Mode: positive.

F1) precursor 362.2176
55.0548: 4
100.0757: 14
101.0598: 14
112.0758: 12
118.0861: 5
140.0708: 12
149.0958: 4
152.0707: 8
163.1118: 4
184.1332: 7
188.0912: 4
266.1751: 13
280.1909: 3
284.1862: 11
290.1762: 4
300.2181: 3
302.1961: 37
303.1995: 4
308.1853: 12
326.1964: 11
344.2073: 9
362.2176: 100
Ion C17H32NO7+, likely [M+H]+ of C17H31NO7; structure open. (p = 0.98). Elutes at 2.6 min.
Peak assignments: 55.0548: C4H7+; 100.0757: C5H10NO+; 101.0598: C5H9O2+; 112.0758: C6H10NO+; 118.0861: C5H12NO2+; 140.0708: C7H10NO2+; 149.0958: C10H13O+; 152.0707: C8H10NO2+; 163.1118: C11H15O+ (C6H17NO6 lost); 184.1332: C10H18NO2+ (C7H14O5 lost); 188.0912: C8H14NO4+ (C9H18O3 lost); 266.1751: C15H24NO3+ (C2H8O4 lost); 280.1909: C16H26NO3+ (CH6O4 lost); 284.1862: C15H26NO4+ (C2H6O3 lost); 290.1762: C17H24NO3+ (H8O4 lost); 300.2181: C16H30NO4+ (CH2O3 lost); 302.1961: C15H28NO5+ (C2H4O2 lost); 308.1853: C17H26NO4+ (3 H2O lost); 326.1964: C17H28NO5+ (2 H2O lost); 344.2073: C17H30NO6+ (H2O lost); 362.2176: C17H32NO7+ precursor

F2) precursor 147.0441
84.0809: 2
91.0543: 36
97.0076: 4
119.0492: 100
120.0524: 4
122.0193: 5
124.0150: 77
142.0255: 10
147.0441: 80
The ion is C9H7O2+. (p = 0.98). Elutes at 2.5 min.
Peak assignments: 91.0543: C7H7+ (C2O2 lost); 119.0492: C8H7O+ (CO lost); 147.0441: C9H7O2+ precursor

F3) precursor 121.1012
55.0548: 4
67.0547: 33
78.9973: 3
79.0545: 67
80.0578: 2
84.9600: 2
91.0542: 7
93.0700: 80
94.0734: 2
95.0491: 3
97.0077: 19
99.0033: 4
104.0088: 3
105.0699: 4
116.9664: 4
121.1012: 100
The ion is C9H13+. (p = 1.00). Elutes at 2.6 min.
Peak assignments: 55.0548: C4H7+ (C5H6 lost); 67.0547: C5H7+ (C4H6 lost); 79.0545: C6H7+ (C3H6 lost); 91.0542: C7H7+ (C2H6 lost); 93.0700: C7H9+ (C2H4 lost); 105.0699: C8H9+ (CH4 lost); 121.1012: C9H13+ precursor

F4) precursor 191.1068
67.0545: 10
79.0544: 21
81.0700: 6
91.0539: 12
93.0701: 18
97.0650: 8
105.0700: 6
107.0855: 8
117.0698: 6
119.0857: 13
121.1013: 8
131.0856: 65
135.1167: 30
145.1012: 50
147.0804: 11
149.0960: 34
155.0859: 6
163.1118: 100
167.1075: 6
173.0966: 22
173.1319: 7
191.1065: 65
The ion is C12H15O2+. (p = 1.00). Elutes at 2.6 min.
Peak assignments: 67.0545: C5H7+ (C7H8O2 lost); 79.0544: C6H7+ (C6H8O2 lost); 81.0700: C6H9+ (C6H6O2 lost); 91.0539: C7H7+ (C5H8O2 lost); 93.0701: C7H9+ (C5H6O2 lost); 97.0650: C6H9O+ (C6H6O lost); 105.0700: C8H9+ (C4H6O2 lost); 107.0855: C8H11+ (C4H4O2 lost); 117.0698: C9H9+ (C3H6O2 lost); 119.0857: C9H11+ (C3H4O2 lost); 121.1013: C9H13+ (C3H2O2 lost); 131.0856: C10H11+ (C2H4O2 lost); 135.1167: C10H15+ (C2O2 lost); 145.1012: C11H13+ (CH2O2 lost); 147.0804: C10H11O+ (C2H4O lost); 149.0960: C10H13O+ (C2H2O lost); 155.0859: C12H11+ (2 H2O lost); 163.1118: C11H15O+ (CO lost); 173.0966: C12H13O+ (H2O lost); 191.1065: C12H15O2+ precursor

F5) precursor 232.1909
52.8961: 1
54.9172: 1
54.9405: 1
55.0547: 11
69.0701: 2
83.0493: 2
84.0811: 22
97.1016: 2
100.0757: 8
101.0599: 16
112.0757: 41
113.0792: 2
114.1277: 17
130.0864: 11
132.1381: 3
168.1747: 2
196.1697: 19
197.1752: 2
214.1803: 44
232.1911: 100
Ion C12H26NO3+, likely [M+H]+ of C12H25NO3; structure open. (p = 0.99). Elutes at 2.6 min.
Peak assignments: 55.0547: C4H7+ (C8H19NO3 lost); 83.0493: C5H7O+ (C7H19NO2 lost); 84.0811: C5H10N+ (C7H16O3 lost); 97.1016: C7H13+ (C5H13NO3 lost); 100.0757: C5H10NO+ (C7H16O2 lost); 101.0599: C5H9O2+ (C7H17NO lost); 112.0757: C6H10NO+ (C6H16O2 lost); 114.1277: C7H16N+ (C5H10O3 lost); 130.0864: C6H12NO2+ (C6H14O lost); 132.1381: C7H18NO+ (C5H8O2 lost); 168.1747: C11H22N+ (CH2O2 + H2O lost); 196.1697: C12H22NO+ (2 H2O lost); 214.1803: C12H24NO2+ (H2O lost); 232.1911: C12H26NO3+ precursor

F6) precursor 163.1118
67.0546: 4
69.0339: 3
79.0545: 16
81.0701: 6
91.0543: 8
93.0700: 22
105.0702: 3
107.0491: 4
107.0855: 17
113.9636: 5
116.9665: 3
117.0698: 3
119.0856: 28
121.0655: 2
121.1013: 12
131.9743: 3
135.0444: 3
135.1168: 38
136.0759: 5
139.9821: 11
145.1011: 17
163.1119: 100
The ion is C11H15O+. (p = 1.00). Elutes at 2.6 min.
Peak assignments: 67.0546: C5H7+ (C6H8O lost); 69.0339: C4H5O+ (C7H10 lost); 79.0545: C6H7+ (C5H8O lost); 81.0701: C6H9+ (C5H6O lost); 91.0543: C7H7+ (C4H8O lost); 93.0700: C7H9+ (C4H6O lost); 105.0702: C8H9+ (C3H6O lost); 107.0491: C7H7O+ (C4H8 lost); 107.0855: C8H11+ (C3H4O lost); 117.0698: C9H9+ (C2H6O lost); 119.0856: C9H11+ (C2H4O lost); 121.0655: C8H9O+ (C3H6 lost); 121.1013: C9H13+ (C2H2O lost); 135.1168: C10H15+ (CO lost); 145.1011: C11H13+ (H2O lost); 163.1119: C11H15O+ precursor

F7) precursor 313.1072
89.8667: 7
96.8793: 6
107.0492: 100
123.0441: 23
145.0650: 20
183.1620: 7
The ion is C18H17O5+. (p = 1.00). Elutes at 2.6 min.
Peak assignments: 107.0492: C7H7O+; 123.0441: C7H7O2+ (C11H10O3 lost); 145.0650: C10H9O+ (C8H8O4 lost)

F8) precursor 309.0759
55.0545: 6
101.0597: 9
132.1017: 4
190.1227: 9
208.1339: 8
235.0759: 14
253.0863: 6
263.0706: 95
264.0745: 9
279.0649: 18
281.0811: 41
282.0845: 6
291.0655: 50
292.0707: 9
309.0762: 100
The ion is C18H13O5+. (p = 1.00). Elutes at 2.6 min.
Peak assignments: 235.0759: C16H11O2+ (C2H2O3 lost); 253.0863: C16H13O3+ (C2O2 lost); 263.0706: C17H11O3+ (CH2O2 lost); 279.0649: C17H11O4+ (CH2O lost); 281.0811: C17H13O4+ (CO lost); 291.0655: C18H11O4+ (H2O lost); 309.0762: C18H13O5+ precursor

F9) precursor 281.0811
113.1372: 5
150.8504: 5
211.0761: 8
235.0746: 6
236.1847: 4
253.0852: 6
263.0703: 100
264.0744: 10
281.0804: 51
Ion C17H13O4+, likely [M+H]+ of C17H12O4; structure open. (p = 0.99). Elutes at 2.6 min.
Peak assignments: 211.0761: C14H11O2+ (C3H2O2 lost); 235.0746: C16H11O2+ (CH2O2 lost); 253.0852: C16H13O3+ (CO lost); 263.0703: C17H11O3+ (H2O lost); 281.0804: C17H13O4+ precursor

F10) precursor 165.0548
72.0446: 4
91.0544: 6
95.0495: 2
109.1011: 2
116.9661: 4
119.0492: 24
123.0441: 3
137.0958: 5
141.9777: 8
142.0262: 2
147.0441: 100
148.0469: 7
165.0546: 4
The ion is C9H9O3+. Class: Cinnamic acids and derivatives. (p = 1.00). Elutes at 2.5 min.
Peak assignments: 91.0544: C7H7+ (C2H2O3 lost); 119.0492: C8H7O+ (CH2O2 lost); 147.0441: C9H7O2+ (H2O lost); 165.0546: C9H9O3+ precursor

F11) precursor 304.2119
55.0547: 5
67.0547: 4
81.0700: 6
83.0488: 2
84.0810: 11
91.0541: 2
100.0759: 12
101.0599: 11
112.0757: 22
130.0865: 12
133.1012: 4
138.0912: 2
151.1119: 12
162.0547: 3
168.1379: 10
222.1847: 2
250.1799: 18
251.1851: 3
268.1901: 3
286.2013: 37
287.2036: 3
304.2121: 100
Ion C15H30NO5+, likely [M+H]+ of C15H29NO5; structure open. Class: Fatty Acyls. (p = 0.99). Elutes at 2.6 min.
Ranked candidates for C15H29NO5 [M+H]+: O=C(O)CCCCCCCC(O)CNCCCCC(=O)O (in silico): 11%; none of these: 89%
Peak assignments: 55.0547: C4H7+; 67.0547: C5H7+; 81.0700: C6H9+; 83.0488: C5H7O+; 84.0810: C5H10N+; 91.0541: C7H7+; 100.0759: C5H10NO+; 101.0599: C5H9O2+; 112.0757: C6H10NO+ (C9H20O4 lost); 130.0865: C6H12NO2+ (C9H18O3 lost); 133.1012: C10H13+ (C5H17NO5 lost); 138.0912: C8H12NO+ (C7H18O4 lost); 151.1119: C10H15O+ (C5H15NO4 lost); 168.1379: C10H18NO+ (C5H12O4 lost); 222.1847: C14H24NO+ (CH6O4 lost); 250.1799: C15H24NO2+ (3 H2O lost); 268.1901: C15H26NO3+ (2 H2O lost); 286.2013: C15H28NO4+ (H2O lost); 304.2121: C15H30NO5+ precursor

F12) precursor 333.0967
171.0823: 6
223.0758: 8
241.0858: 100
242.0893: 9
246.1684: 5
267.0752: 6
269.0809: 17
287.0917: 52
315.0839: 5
Ion C17H17O7+, likely [M+H]+ of C17H16O7; structure open. (p = 0.95). Elutes at 2.6 min.
Peak assignments: 223.0758: C15H11O2+ (C2H6O5 lost); 241.0858: C15H13O3+ (C2H4O4 lost); 269.0809: C16H13O4+ (CH2O2 + H2O lost); 287.0917: C16H15O5+ (CH2O2 lost)

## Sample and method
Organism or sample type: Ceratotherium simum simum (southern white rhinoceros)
MS platform: Q Exactive
Study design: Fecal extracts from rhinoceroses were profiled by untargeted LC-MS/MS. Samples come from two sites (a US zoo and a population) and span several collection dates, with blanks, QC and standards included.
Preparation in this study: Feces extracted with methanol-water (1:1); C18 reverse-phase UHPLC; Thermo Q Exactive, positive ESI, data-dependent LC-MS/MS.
Health: healthy
Extract: methanol-water (1:1)
Method: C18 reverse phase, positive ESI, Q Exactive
Sex: female
Latitude and longitude as deposited: 32.88 N, 117.23 W
Setting: zoo
Material: feces
Project: SD Zoo - Rhino fecal samples 2019
